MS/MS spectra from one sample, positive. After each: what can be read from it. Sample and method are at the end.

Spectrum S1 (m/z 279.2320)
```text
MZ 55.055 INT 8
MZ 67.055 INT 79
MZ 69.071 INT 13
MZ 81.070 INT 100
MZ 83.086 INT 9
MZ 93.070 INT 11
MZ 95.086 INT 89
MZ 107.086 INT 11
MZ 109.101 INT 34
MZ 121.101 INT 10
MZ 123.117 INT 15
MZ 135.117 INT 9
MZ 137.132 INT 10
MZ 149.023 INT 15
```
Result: C18H32O3, seen as [M+H-H2O]+: FA 18:2;O. The places of the oxygens and of any double bond are not determined. tR 6.6 min.
Assigned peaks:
  55.055 = C4H7+
  67.055 = C5H7+
  69.071 = C5H9+
  81.070 = C6H9+
  83.086 = C6H11+
  93.070 = C7H9+
  95.086 = C7H11+
  107.086 = C8H11+
  109.101 = C8H13+
  137.132 = C10H17+

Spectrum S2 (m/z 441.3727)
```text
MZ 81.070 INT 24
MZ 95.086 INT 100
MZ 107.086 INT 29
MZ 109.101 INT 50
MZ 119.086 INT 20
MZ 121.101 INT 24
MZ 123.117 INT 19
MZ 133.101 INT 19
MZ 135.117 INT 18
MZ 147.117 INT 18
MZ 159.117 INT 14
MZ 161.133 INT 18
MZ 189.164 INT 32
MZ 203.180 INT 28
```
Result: C30H48O2, [M+H]+: 22-Hydoxy-2-hopen-1-one or an isomer (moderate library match). C12CCC3(C)C(CCC4C5(C)C(=O)C=CC(C)(C)C5CCC43C)C1(C)CCC2C(C)(C)O. tR 6.7 min.
Assigned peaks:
  81.070 = C6H9+
  95.086 = C7H11+
  107.086 = C8H11+
  109.101 = C8H13+
  119.086 = C9H11+
  189.164 = C14H21+
  203.180 = C15H23+

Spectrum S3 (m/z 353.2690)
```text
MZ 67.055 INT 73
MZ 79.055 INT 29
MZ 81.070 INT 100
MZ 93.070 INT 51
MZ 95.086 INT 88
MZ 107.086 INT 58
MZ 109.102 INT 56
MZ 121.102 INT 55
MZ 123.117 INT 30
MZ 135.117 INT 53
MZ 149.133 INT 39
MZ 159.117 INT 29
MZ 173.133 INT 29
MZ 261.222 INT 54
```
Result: C21H36O4, seen as [M+H]+: MG 18:3. Double-bond position and branching are not determined. tR 6.5 min.
Assigned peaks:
  67.055 = C5H7+
  79.055 = C6H7+
  81.070 = C6H9+
  93.070 = C7H9+
  95.086 = C7H11+
  107.086 = C8H11+
  109.102 = C8H13+
  261.222 = C18H29O+ (C3H8O3 lost)

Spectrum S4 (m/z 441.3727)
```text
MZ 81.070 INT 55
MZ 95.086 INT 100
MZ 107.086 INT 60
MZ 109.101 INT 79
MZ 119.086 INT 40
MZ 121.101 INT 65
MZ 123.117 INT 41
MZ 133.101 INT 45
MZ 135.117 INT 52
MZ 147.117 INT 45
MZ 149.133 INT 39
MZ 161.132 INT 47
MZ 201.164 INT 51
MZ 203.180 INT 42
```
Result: [M+H-2H2O]+, C30H52O4, C(C)(O)(CCC=C(C)C)C1CCC2(C)C1C(O)CC1C3(C)CCC(O)C(C)(C)C3C(O)CC12C, Protopanaxatriol [level 2]. tR 6.6 min.
Assigned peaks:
  81.070 = C6H9+
  95.086 = C7H11+
  107.086 = C8H11+
  109.101 = C8H13+
  119.086 = C9H11+
  201.164 = C15H21+
  203.180 = C15H23+

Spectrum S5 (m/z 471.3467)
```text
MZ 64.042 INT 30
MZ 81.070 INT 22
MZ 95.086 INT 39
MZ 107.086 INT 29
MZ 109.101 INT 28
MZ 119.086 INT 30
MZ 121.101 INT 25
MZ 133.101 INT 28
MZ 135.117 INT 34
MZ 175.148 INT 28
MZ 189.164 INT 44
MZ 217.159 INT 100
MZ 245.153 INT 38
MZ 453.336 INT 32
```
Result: Level 3: C30H46O4 | [M+H]+ | CC(=CCCC(CO)C1CCC2(C)C3=C(CCC12C)C1(C)CCC(=O)C(C)(C)C1CC3)C(=O)O or isomer The isomer Enoxolone (CC1(C(=O)O)CCC2(C)CCC3(C)C(=C2C1)CC(=O)C1C2(C)CCC(O)C(C)(C)C2CCC13C) fits about as well. tR 6.7 min.
Assigned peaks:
  81.070 = C6H9+
  95.086 = C7H11+
  107.086 = C8H11+
  109.101 = C8H13+
  119.086 = C9H11+
  175.148 = C13H19+
  189.164 = C14H21+
  217.159 = C15H21O+
  453.336 = C30H45O3+ (H2O lost)

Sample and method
Organism: Euphorbiaceae
Mass spectrometer: Q-Exactive Plus
Preparation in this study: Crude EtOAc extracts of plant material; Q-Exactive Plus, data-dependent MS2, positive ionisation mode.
Setting: New Caledonia
Extract: ethyl acetate
Material: plant crude extract
Method: Q-Exactive Plus, ddMS2, positive mode
Dataset: New Caledonian Euphorbiaceae part1
